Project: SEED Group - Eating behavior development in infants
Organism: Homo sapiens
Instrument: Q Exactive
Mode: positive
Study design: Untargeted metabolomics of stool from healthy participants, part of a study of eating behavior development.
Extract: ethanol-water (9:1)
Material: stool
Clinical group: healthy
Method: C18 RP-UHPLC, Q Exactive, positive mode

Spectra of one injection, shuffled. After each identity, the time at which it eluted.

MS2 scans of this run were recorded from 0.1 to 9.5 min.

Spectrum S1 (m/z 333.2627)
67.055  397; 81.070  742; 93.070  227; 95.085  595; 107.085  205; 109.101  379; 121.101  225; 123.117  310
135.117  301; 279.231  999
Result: C18H37O5+; most likely C18H36O5 as [M+H]+. No structure assigned. (p = 0.98). Eluted at 4.59 min.
Candidates for C18H36O5 [M+H]+, with the chance of each: CCCCCC(O)C(O)CC(O)CCCCCCCCC(=O)O (in silico) 5% | 9,10,13-trihydroxystearic acid, CCCCCC(O)CCC(O)C(O)CCCCCCCC(=O)O 4% | 9,12,13-trihydroxyoctadecanoic acid, CCCCCC(O)C(O)CCC(O)CCCCCCCC(=O)O (in silico) 3% | something else 88%
Peak formulas, by exact mass: 67.055 C5H7+ | 81.070 C6H9+ | 93.070 C7H9+ | 95.085 C7H11+ | 107.085 C8H11+ | 109.101 C8H13+ | 121.101 C9H13+ | 123.117 C9H15+ | 135.117 C10H15+ | 279.231 C18H31O2+ (loss of 3 H2O)

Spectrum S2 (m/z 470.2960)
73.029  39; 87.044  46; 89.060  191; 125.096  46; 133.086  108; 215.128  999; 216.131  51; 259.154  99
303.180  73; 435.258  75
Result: C21H44NO10+; most likely C21H40O10 as [M+NH4]+. No structure assigned. (p = 0.95). Eluted at 3.95 min.
Candidates for C21H40O10 [M+NH4]+, with the chance of each: O=C(O)CCCCCCCC(=O)OCCOCCOCCOCCOCCOCCO (in silico) 19% | something else 81%
Peak formulas, by exact mass: 87.044 C4H7O2+ | 89.060 C4H9O2+ | 125.096 C8H13O+ | 215.128 C11H19O4+ | 435.258 C21H39O9+ (loss of H2O + NH3)

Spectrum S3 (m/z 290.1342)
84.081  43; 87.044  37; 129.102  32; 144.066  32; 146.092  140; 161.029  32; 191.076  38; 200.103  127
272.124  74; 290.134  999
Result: Ion formula C11H20N3O6+; adduct and structure open. (p = 0.93). Eluted at 0.36 min.
Peak formulas, by exact mass: 84.081 C5H10N+ | 87.044 C4H7O2+ | 129.102 C6H13N2O+ | 144.066 C6H10NO3+ | 146.092 C5H12N3O2+ | 200.103 C8H14N3O3+ (loss of C3H6O3) | 272.124 C11H18N3O5+ (loss of H2O) | 290.134 precursor

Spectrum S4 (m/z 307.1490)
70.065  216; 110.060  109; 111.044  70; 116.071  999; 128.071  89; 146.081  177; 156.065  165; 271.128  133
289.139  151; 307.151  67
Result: C12H23N2O7+; most likely C12H22N2O7 as [M+H]+. No structure assigned. (p = 0.98). Eluted at 0.33 min.
Candidates for C12H22N2O7 [M+H]+, with the chance of each: 4-amino-4,6-dideoxyglucose-alanopine, CC(NC(C)C(=O)NC1C(C)OC(O)C(O)C1O)C(=O)O 45% | something else 55%
Peak formulas, by exact mass: 70.065 C4H8N+ | 110.060 C6H8NO+ | 111.044 C6H7O2+ | 116.071 C5H10NO2+ | 128.071 C6H10NO2+ | 146.081 C6H12NO3+ | 156.065 C7H10NO3+ | 271.128 C12H19N2O5+ (loss of 2 H2O) | 289.139 C12H21N2O6+ (loss of H2O) | 307.151 precursor

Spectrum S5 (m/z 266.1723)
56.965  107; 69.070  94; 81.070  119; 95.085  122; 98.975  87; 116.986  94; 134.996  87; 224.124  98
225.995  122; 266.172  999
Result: Ion formula C13H25NNaO3+; adduct and structure open. Another ion of the same compound would help confirm this. (p = 0.92). Eluted at 4.36 min.
Peak formulas, by exact mass: 69.070 C5H9+ | 81.070 C6H9+ | 95.085 C7H11+ | 266.172 precursor

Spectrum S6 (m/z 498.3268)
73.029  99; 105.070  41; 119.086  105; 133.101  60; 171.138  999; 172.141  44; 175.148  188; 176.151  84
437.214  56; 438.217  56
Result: C23H48NO10+; most likely C23H44O10 as [M+NH4]+. No structure assigned. (p = 0.99). Eluted at 5.73 min.
Candidates for C23H44O10 [M+NH4]+, with the chance of each: CCCCCCCC(=O)OCCOCCOCCOCCOCCOCCOCC(=O)OC 18% | CCCCCCCC(=O)OCCOCCOCCOCCOCCOCCOCCC(=O)O 11% | CCCCC(CC)C(=O)OCCOCCOCCOCCOCCOCCOCCC(=O)O 10% | something else 61%
Peak formulas, by exact mass: 73.029 C3H5O2+ | 105.070 C8H9+ | 119.086 C9H11+ | 171.138 C10H19O2+ | 175.148 C13H19+

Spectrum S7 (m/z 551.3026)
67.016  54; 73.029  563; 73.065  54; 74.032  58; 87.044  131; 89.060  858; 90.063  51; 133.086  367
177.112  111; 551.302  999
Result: C24H48NaO12+; most likely C24H48O12 as [M+Na]+. No structure assigned. Another ion of the same compound would help confirm this. (p = 0.92). Eluted at 3.85 min.
Peak formulas, by exact mass: 67.016 C2H4NaO+ | 73.029 C3H5O2+ | 73.065 C4H9O+ | 87.044 C4H7O2+ | 89.060 C4H9O2+ | 177.112 C8H17O4+ | 551.302 precursor

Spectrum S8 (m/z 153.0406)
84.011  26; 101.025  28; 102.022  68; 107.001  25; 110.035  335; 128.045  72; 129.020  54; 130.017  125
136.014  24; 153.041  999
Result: C5H5N4O2+; most likely C5H4N4O2 as [M+H]+. No structure assigned. (p = 0.94). Eluted at 0.37 min.
Candidates for C5H4N4O2 [M+H]+, with the chance of each: Oxypurinol, O=c1nc2[nH][nH]cc-2c(=O)[nH]1 10% | 6H-imidazo[1,2-a][1,3,5]triazine-2,4-dione, O=c1nc2n(c(=O)[nH]1)CC=N2 4% | something else 86%
Peak formulas, by exact mass: 110.035 C4H4N3O+ (loss of HNCO) | 153.041 precursor

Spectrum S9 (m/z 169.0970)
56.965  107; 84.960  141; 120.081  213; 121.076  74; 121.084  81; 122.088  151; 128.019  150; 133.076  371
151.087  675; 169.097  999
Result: C8H13N2O2+; most likely C8H12N2O2 as [M+H]+. No structure assigned. (p = 0.91). Eluted at 0.48 min.
Candidates for C8H12N2O2 [M+H]+, with the chance of each: 2-[5-(2-hydroxyethyl)pyrazin-2-yl]ethanol, OCCc1cnc(CCO)cn1 30% | 2-[3-(2-hydroxyethyl)pyrazin-2-yl]ethanol, OCCc1nccnc1CCO 11% | something else 59%
Peak formulas, by exact mass: 121.076 C7H9N2+ (loss of CH4O2) | 151.087 C8H11N2O+ (loss of H2O) | 169.097 precursor

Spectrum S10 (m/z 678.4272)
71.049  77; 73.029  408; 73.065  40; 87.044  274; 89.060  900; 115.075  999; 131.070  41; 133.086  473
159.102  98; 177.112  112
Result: C30H64NO15+; most likely C30H60O15 as [M+NH4]+. No structure assigned. (p = 0.98). Eluted at 3.53 min.
Candidates for C30H60O15 [M+NH4]+, with the chance of each: CCCC(=O)OCCOCCOCCOCCOCCOCCOCCOCCOCCOCCOCCOCCOCCO (in silico) 14% | C=COCCOCCOCCOCCOCCOCCOCCOCCOCCOCCOCCOCCOCCOCCO 11% | CC(C)C(=O)OCCOCCOCCOCCOCCOCCOCCOCCOCCOCCOCCOCCOCCO (in silico) 4% | something else 71%
Peak formulas, by exact mass: 71.049 C4H7O+ | 73.029 C3H5O2+ | 87.044 C4H7O2+ | 89.060 C4H9O2+ | 115.075 C6H11O2+ | 131.070 C6H11O3+ | 159.102 C8H15O3+ | 177.112 C8H17O4+

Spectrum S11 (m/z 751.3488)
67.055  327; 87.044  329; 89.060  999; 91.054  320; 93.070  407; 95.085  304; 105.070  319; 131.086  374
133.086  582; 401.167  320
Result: Ion C33H55N2O17+; neutral C33H51NO17, RDBE 9; structure open. Eluted at 6.05 min.
Peak formulas, by exact mass: 67.055 C5H7+ | 87.044 C4H7O2+ | 89.060 C4H9O2+ | 91.054 C7H7+ | 93.070 C7H9+ | 95.085 C7H11+ | 105.070 C8H9+ | 131.086 C10H11+

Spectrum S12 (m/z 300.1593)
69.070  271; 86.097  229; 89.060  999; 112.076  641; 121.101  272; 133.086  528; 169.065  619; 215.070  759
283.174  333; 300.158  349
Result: C18H22NO3+; most likely C18H21NO3 as [M+H]+. No structure assigned. (p = 0.97). Eluted at 4.59 min.
Candidates for C18H21NO3 [M+H]+, with the chance of each: O=C(C=CC=CC=Cc1ccc(O)c(O)c1)N1CCCCC1 49% | something else 51%
Peak formulas, by exact mass: 69.070 C5H9+ | 86.097 C5H12N+ | 112.076 C6H10NO+ | 121.101 C9H13+ | 169.065 C12H9O+ | 215.070 C13H11O3+ (loss of C5H11N) | 300.158 precursor
